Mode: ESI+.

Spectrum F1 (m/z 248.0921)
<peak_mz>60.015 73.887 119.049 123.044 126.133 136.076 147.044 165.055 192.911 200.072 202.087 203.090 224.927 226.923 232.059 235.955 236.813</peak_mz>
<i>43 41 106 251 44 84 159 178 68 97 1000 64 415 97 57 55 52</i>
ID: C13H14NO4+; most likely C13H13NO4 as [M+H]+. No structure assigned. Eluted at 84 s.
Peak assignments: 202.087 C12H12NO2+ (loss of CH2O2); 200.072 C12H10NO2+ (loss of CH4O2); 165.055 C9H9O3+ (loss of C4H5NO); 147.044 C9H7O2+; 136.076 C8H10NO+; 123.044 C7H7O2+; 119.049 C8H7O+
Possible structures for C13H13NO4 [M+H]+ (probability): 2-(but-2-ynoylamino)-3-(4-hydroxyphenyl)propanoic acid, CC#CC(=O)NC(Cc1ccc(O)cc1)C(=O)O: 40%; not listed: 60%

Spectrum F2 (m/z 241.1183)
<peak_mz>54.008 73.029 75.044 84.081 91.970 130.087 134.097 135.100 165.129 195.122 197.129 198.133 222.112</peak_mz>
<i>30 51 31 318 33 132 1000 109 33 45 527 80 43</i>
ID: C11H17N2O4+; most likely C11H16N2O4 as [M+H]+. No structure assigned. Class: Carboxylic acids and derivatives. Eluted at 97 s.
Peak assignments: 197.129 C10H17N2O2+ (loss of CO2); 134.097 C9H12N+; 130.087 C6H12NO2+; 84.081 C5H10N+; 73.029 C3H5O2+
Possible structures for C11H16N2O4 [M+H]+ (probability): NC(CCCCn1cccc1C(=O)O)C(=O)O (in silico): 12%; not listed: 88%

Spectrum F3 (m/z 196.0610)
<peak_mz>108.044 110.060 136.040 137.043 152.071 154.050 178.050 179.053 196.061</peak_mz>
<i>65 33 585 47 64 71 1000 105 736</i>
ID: C9H10NO4+; most likely C9H9NO4 as [M+H]+. No structure assigned. Eluted at 121 s.
Peak assignments: 196.061 C9H10NO4+ precursor; 178.050 C9H8NO3+ (loss of H2O); 154.050 C7H8NO3+ (loss of C2H2O); 152.071 C8H10NO2+ (loss of CO2); 136.040 C7H6NO2+ (loss of C2H4O2); 108.044 C6H6NO+ (loss of C3H4O3)

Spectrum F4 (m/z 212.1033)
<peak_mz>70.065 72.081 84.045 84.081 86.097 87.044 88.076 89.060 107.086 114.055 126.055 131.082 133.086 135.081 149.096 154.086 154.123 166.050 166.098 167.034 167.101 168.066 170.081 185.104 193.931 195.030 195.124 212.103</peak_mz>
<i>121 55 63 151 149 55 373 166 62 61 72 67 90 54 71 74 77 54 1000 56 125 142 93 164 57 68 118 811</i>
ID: C9H14N3O3+; most likely C9H13N3O3 as [M+H]+. No structure assigned. Eluted at 39 s.
Peak assignments: 212.103 C9H14N3O3+ precursor; 170.081 C8H12NO3+ (loss of CH2N2); 168.066 C8H10NO3+ (loss of CH4N2); 166.098 C8H12N3O+ (loss of CH2O2); 166.050 C8H8NO3+ (loss of CH6N2); 154.086 C8H12NO2+ (loss of CH2N2O); 131.082 C5H11N2O2+ (loss of C4H3NO); 126.055 C6H8NO2+ (loss of C3H6N2O); 114.055 C5H8NO2+ (loss of C4H6N2O); 107.086 C8H11+; 89.060 C4H9O2+; 88.076 C4H10NO+; 87.044 C4H7O2+; 86.097 C5H12N+; 84.081 C5H10N+; 84.045 C4H6NO+; 72.081 C4H10N+; 70.065 C4H8N+

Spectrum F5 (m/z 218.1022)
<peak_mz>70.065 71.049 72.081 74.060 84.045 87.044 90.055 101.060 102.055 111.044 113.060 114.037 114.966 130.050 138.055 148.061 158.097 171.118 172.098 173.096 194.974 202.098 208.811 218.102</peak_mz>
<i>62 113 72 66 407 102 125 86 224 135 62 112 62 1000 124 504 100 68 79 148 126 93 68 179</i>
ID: C9H16NO5+; most likely C9H15NO5 as [M+H]+. No structure assigned. Class: Carboxylic acids and derivatives. Eluted at 44 s.
Peak assignments: 218.102 C9H16NO5+ precursor; 172.098 C8H14NO3+ (loss of CH2O2); 148.061 C5H10NO4+ (loss of C4H6O); 138.055 C7H8NO2+ (loss of C2H8O3); 130.050 C5H8NO3+ (loss of C4H8O2); 113.060 C6H9O2+; 111.044 C6H7O2+; 102.055 C4H8NO2+; 101.060 C5H9O2+; 90.055 C3H8NO2+; 87.044 C4H7O2+; 84.045 C4H6NO+; 74.060 C3H8NO+; 72.081 C4H10N+; 71.049 C4H7O+; 70.065 C4H8N+
Possible structures for C9H15NO5 [M+H]+ (probability): 2-(butanoylamino)pentanedioic acid, CCCC(=O)NC(CCC(=O)O)C(=O)O: 41%; not listed: 59%

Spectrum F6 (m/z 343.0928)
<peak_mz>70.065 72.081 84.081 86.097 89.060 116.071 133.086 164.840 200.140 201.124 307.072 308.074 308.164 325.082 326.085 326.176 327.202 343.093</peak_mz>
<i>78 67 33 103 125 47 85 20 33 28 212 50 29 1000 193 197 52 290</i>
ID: The ion is C17H15N2O6+. Eluted at 128 s.
Peak assignments: 343.093 C17H15N2O6+ precursor; 325.082 C17H13N2O5+ (loss of H2O); 307.072 C17H11N2O4+ (loss of 2 H2O); 70.065 C4H8N+

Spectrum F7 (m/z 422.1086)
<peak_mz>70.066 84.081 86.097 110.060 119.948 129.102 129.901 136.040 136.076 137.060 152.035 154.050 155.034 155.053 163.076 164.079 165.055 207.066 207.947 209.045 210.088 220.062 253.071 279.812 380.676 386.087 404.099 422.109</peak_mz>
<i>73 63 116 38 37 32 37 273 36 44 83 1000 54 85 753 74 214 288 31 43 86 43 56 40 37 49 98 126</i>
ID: Tentative composition C19H20NO10+. Eluted at 135 s.
Peak assignments: 422.109 C19H20NO10+ precursor; 404.099 C19H18NO9+ (loss of H2O); 386.087 C19H16NO8+ (loss of 2 H2O); 253.071 C12H13O6+; 220.062 C11H10NO4+; 209.045 C10H9O5+; 207.066 C11H11O4+; 165.055 C9H9O3+; 163.076 C10H11O2+; 155.034 C7H7O4+; 154.050 C7H8NO3+; 152.035 C7H6NO3+; 137.060 C8H9O2+; 136.040 C7H6NO2+; 86.097 C5H12N+; 84.081 C5H10N+; 70.066 C4H8N+

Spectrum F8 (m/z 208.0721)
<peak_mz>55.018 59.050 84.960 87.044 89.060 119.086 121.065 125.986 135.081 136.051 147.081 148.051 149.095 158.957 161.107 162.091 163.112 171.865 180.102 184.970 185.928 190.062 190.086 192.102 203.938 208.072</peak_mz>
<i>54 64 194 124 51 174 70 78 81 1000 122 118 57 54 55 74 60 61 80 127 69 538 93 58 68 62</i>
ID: C9H10N3O3+; most likely C9H9N3O3 as [M+H]+. No structure assigned. Eluted at 94 s.
Peak assignments: 208.072 C9H10N3O3+ precursor; 190.062 C9H8N3O2+ (loss of H2O); 148.051 C7H6N3O+ (loss of C2H4O2); 136.051 C6H6N3O+ (loss of C3H4O2); 121.065 C8H9O+ (loss of CHN3O2); 87.044 C4H7O2+; 59.050 C3H7O+; 55.018 C3H3O+
Possible structures for C9H9N3O3 [M+H]+ (probability): triazolopropionic acid, O=C(O)CCn1nc2ccccn2c1=O: 45%; not listed: 55%

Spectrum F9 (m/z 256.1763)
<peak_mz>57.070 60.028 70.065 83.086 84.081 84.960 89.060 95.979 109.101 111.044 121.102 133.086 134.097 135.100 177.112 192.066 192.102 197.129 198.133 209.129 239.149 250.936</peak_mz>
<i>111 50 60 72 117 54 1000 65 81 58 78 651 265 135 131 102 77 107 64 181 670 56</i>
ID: The ion is C10H26NO6+. Eluted at 61 s.
Peak assignments: 239.149 C10H23O6+ (loss of NH3); 177.112 C8H17O4+ (loss of C2H9NO2); 133.086 C6H13O3+; 121.102 C9H13+; 111.044 C6H7O2+; 109.101 C8H13+; 89.060 C4H9O2+; 83.086 C6H11+; 57.070 C4H9+

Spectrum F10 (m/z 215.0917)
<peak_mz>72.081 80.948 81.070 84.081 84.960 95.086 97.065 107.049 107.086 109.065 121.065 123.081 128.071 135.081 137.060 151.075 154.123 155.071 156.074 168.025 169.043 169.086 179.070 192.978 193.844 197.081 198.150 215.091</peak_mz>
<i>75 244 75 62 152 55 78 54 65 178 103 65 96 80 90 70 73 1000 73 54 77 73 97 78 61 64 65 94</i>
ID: C10H15O5+; most likely C10H14O5 as [M+H]+. No structure assigned. Eluted at 80 s.
Peak assignments: 215.091 C10H15O5+ precursor; 197.081 C10H13O4+ (loss of H2O); 179.070 C10H11O3+ (loss of 2 H2O); 169.086 C9H13O3+ (loss of CH2O2); 155.071 C8H11O3+ (loss of C2H4O2); 151.075 C9H11O2+ (loss of CH2O2 + H2O); 137.060 C8H9O2+ (loss of C2H6O3); 135.081 C9H11O+ (loss of CH4O4); 123.081 C8H11O+ (loss of C2H4O4); 121.065 C8H9O+ (loss of C2H6O4); 109.065 C7H9O+; 107.086 C8H11+; 107.049 C7H7O+; 97.065 C6H9O+; 95.086 C7H11+; 81.070 C6H9+

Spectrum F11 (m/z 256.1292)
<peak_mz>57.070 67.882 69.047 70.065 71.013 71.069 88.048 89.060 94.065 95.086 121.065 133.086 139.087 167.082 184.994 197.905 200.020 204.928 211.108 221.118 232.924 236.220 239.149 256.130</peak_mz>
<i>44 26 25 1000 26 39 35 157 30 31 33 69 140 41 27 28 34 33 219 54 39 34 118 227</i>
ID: The ion is C11H18N3O4+. Eluted at 99 s.
Peak assignments: 256.130 C11H18N3O4+ precursor; 211.108 C10H15N2O3+ (loss of CH3NO); 167.082 C8H11N2O2+ (loss of C3H7NO2); 139.087 C7H11N2O+; 133.086 C6H13O3+; 89.060 C4H9O2+; 70.065 C4H8N+; 57.070 C4H9+

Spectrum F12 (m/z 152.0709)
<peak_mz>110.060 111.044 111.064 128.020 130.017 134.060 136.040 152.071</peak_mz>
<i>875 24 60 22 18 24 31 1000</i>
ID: The ion is C8H10NO2+. Class: Phenols. Eluted at 44 s.
Peak assignments: 152.071 C8H10NO2+ precursor; 110.060 C6H8NO+ (loss of C2H2O)

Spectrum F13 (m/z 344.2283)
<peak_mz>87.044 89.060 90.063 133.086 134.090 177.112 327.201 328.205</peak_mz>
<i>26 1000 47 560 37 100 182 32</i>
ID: [M+NH4]+ of C14H30O8: heptaethylene glycol, OCCOCCOCCOCCOCCOCCOCCO. Class: Organooxygen compounds. Eluted at 131 s.
Peak assignments: 327.201 C14H31O8+ (loss of NH3); 177.112 C8H17O4+ from *CCOCCOCCOCCO; 133.086 C6H13O3+ from *CCOCCOCCO; 89.060 C4H9O2+ from *CCOCCO
Possible structures for C14H30O8 [M+NH4]+ (probability): heptaethylene glycol, OCCOCCOCCOCCOCCOCCOCCO: 96%; not listed: 4%

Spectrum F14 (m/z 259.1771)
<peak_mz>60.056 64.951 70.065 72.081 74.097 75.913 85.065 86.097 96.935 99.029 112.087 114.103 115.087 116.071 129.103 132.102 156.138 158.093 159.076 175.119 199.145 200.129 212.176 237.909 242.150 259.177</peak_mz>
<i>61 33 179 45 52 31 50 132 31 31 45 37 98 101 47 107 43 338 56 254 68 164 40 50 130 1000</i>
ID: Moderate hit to Arg-C5:0, CCCCC(=O)NC(CCCNC(=N)N)C(=O)O; C11H22N4O3 as [M+H]+. The formula is firmer than the structure. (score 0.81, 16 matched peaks). Eluted at 47 s.
Peak assignments: 259.177 C11H23N4O3+ precursor; 242.150 C11H20N3O3+ (loss of NH3); 200.129 C10H18NO3+ (loss of CH5N3); 199.145 C10H19N2O2+ (loss of CH4N2O); 175.119 C6H15N4O2+ (loss of C5H8O); 159.076 C6H11N2O3+; 158.093 C6H12N3O2+; 156.138 C9H18NO+; 116.071 C5H10NO2+; 115.087 C5H11N2O+; 114.103 C5H12N3+; 112.087 C5H10N3+; 86.097 C5H12N+; 85.065 C5H9O+; 72.081 C4H10N+; 70.065 C4H8N+

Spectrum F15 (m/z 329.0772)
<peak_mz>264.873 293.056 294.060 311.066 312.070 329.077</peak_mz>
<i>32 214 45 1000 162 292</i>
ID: C16H13N2O6+; most likely C16H12N2O6 as [M+H]+. No structure assigned. Eluted at 79 s.
Peak assignments: 329.077 C16H13N2O6+ precursor; 311.066 C16H11N2O5+ (loss of H2O); 293.056 C16H9N2O4+ (loss of 2 H2O)
Possible structures for C16H12N2O6 [M+H]+ (probability): Actinocin, Cc1c2oc3c(C)ccc(C(=O)O)c3nc-2c(C(=O)O)c(N)c1=O: 16%; O=C(O)c1cccc(N=CC=Nc2cccc(C(=O)O)c2O)c1O: 10%; O=C(O)c1cc(N=CC=Nc2ccc(O)c(C(=O)O)c2)ccc1O: 5%; O=C(O)c1ccc(N=CC=Nc2ccc(C(=O)O)c(O)c2)cc1O: 4%; not listed: 65%

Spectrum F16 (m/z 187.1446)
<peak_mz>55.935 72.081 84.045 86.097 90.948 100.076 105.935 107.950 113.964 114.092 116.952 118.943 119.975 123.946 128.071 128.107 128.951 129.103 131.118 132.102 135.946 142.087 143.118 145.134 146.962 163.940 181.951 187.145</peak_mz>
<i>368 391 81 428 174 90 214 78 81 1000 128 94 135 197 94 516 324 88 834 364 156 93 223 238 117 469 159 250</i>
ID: C9H19N2O2+; most likely C9H18N2O2 as [M+H]+. No structure assigned. Class: Carboxylic acids and derivatives. Eluted at 40 s.
Peak assignments: 187.145 C9H19N2O2+ precursor; 145.134 C7H17N2O+ (loss of C2H2O); 143.118 C7H15N2O+ (loss of C2H4O); 142.087 C7H12NO2+ (loss of C2H7N); 132.102 C6H14NO2+ (loss of C3H5N); 131.118 C6H15N2O+ (loss of C3H4O); 129.103 C6H13N2O+ (loss of C3H6O); 128.107 C7H14NO+ (loss of C2H5NO); 128.071 C6H10NO2+ (loss of C3H9N); 114.092 C6H12NO+ (loss of C3H7NO); 100.076 C5H10NO+ (loss of C4H9NO); 86.097 C5H12N+; 84.045 C4H6NO+; 72.081 C4H10N+
Possible structures for C9H18N2O2 [M+H]+ (probability): N-(4-acetamidobutyl)propanamide, CCC(=O)NCCCCNC(C)=O (in silico): 21%; not listed: 79%

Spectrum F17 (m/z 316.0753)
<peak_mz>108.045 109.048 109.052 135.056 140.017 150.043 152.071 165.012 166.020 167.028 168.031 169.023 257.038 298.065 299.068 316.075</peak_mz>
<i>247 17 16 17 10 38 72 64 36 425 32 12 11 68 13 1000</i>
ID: C15H14N3O3S+; most likely C15H13N3O3S as [M+H]+. No structure assigned. Eluted at 128 s.
Peak assignments: 316.075 C15H14N3O3S+ precursor; 298.065 C15H12N3O2S+ (loss of H2O); 167.028 C7H7N2OS+; 165.012 C7H5N2OS+; 152.071 C8H10NO2+; 135.056 C7H7N2O+; 108.045 C6H6NO+

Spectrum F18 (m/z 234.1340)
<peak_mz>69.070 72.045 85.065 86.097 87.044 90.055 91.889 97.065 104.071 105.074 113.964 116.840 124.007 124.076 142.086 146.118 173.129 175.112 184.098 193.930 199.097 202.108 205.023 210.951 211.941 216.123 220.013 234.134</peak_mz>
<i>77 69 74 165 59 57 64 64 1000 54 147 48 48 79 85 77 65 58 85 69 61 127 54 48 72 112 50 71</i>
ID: C10H20NO5+; most likely C10H19NO5 as [M+H]+. No structure assigned. Class: Carboxylic acids and derivatives. Eluted at 106 s.
Peak assignments: 234.134 C10H20NO5+ precursor; 216.123 C10H18NO4+ (loss of H2O); 202.108 C9H16NO4+ (loss of CH4O); 199.097 C10H15O4+ (loss of H2O + NH3); 184.098 C9H14NO3+ (loss of CH6O2); 146.118 C7H16NO2+ (loss of C3H4O3); 142.086 C7H12NO2+ (loss of C3H8O3); 124.076 C7H10NO+; 104.071 C4H10NO2+; 97.065 C6H9O+; 90.055 C3H8NO2+; 87.044 C4H7O2+; 86.097 C5H12N+; 85.065 C5H9O+; 72.045 C3H6NO+; 69.070 C5H9+
Possible structures for C10H19NO5 [M+H]+ (probability): Methyl pantothenate, COC(=O)CCNC(=O)C(O)C(C)(C)CO: 24%; Hopantenic acid, CC(C)(CO)C(O)C(=O)NCCCC(=O)O: 3%; not listed: 73%

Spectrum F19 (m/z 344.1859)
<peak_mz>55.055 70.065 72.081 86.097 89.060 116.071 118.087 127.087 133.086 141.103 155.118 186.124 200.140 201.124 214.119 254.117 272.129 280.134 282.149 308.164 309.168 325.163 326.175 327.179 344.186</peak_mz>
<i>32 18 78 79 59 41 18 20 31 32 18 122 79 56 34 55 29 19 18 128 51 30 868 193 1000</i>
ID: Level 3: C20H25NO4 | [M+H]+ | 6beta-Naltrexol or isomer | Oc1ccc2c3c1OC1C(O)CCC4(O)C(C2)N(CC2CC2)CCC314. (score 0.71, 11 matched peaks). Eluted at 124 s.
Peak assignments: 344.186 C20H26NO4+ precursor; 326.175 C20H24NO3+ (loss of H2O); 308.164 C20H22NO2+ (loss of 2 H2O); 282.149 C18H20NO2+ (loss of C2H6O2); 280.134 C18H18NO2+ (loss of C2H8O2); 272.129 C16H18NO3+ (loss of C4H8O); 254.117 C16H16NO2+ (loss of C4H10O2); 55.055 C4H7+

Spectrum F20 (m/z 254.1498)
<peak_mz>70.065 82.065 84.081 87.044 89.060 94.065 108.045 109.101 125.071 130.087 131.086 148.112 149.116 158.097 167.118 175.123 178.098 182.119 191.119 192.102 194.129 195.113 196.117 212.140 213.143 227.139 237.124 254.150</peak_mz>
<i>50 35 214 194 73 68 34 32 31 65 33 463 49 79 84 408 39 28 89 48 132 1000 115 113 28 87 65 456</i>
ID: Tentative composition C12H20N3O3+. Eluted at 44 s.
Peak assignments: 254.150 C12H20N3O3+ precursor; 237.124 C12H17N2O3+ (loss of NH3); 227.139 C11H19N2O3+ (loss of HCN); 212.140 C10H18N3O2+ (loss of C2H2O); 195.113 C10H15N2O2+ (loss of C2H5NO); 194.129 C10H16N3O+ (loss of C2H4O2); 192.102 C11H14NO2+ (loss of CH6N2O); 191.119 C11H15N2O+ (loss of CH5NO2); 175.123 C11H15N2+ (loss of CH5NO3); 167.118 C9H15N2O+ (loss of C3H5NO2); 158.097 C11H12N+ (loss of CH8N2O3); 148.112 C10H14N+; 130.087 C6H12NO2+; 94.065 C6H8N+; 87.044 C4H7O2+; 84.081 C5H10N+; 70.065 C4H8N+

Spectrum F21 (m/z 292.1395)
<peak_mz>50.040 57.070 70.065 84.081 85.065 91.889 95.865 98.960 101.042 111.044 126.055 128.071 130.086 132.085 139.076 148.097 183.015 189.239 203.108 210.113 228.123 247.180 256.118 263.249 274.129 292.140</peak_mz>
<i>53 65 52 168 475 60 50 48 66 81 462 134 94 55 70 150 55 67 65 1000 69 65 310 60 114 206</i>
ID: C12H22NO7+; most likely C12H21NO7 as [M+H]+. No structure assigned. Eluted at 43 s.
Peak assignments: 292.140 C12H22NO7+ precursor; 274.129 C12H20NO6+ (loss of H2O); 256.118 C12H18NO5+ (loss of 2 H2O); 228.123 C11H18NO4+ (loss of CH2O2 + H2O); 210.113 C11H16NO3+ (loss of CH6O4); 148.097 C6H14NO3+; 139.076 C8H11O2+; 130.086 C6H12NO2+; 128.071 C6H10NO2+; 126.055 C6H8NO2+; 111.044 C6H7O2+; 85.065 C5H9O+; 84.081 C5H10N+; 70.065 C4H8N+; 57.070 C4H9+

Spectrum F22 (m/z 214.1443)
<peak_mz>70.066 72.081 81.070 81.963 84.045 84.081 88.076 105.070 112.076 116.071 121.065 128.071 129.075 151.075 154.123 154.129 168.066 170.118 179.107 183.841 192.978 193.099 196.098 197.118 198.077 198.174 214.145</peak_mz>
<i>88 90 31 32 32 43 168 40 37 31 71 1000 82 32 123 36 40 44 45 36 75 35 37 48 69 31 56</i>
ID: The ion is C11H20NO3+. Eluted at 49 s.
Peak assignments: 214.145 C11H20NO3+ precursor; 197.118 C11H17O3+ (loss of NH3); 179.107 C11H15O2+ (loss of H2O + NH3); 170.118 C9H16NO2+ (loss of C2H4O); 154.123 C9H16NO+ (loss of C2H4O2); 128.071 C6H10NO2+ (loss of C5H10O); 121.065 C8H9O+ (loss of C3H11NO2); 105.070 C8H9+; 88.076 C4H10NO+; 84.081 C5H10N+; 72.081 C4H10N+; 70.066 C4H8N+

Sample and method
Organism: Homo sapiens
MS platform: Q Exactive
Preparation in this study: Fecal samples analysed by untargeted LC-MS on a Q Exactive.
Clinical group: inflammatory bowel disease
Material: feces
Dataset: IBD Stool Samples Metabolomics
Keywords: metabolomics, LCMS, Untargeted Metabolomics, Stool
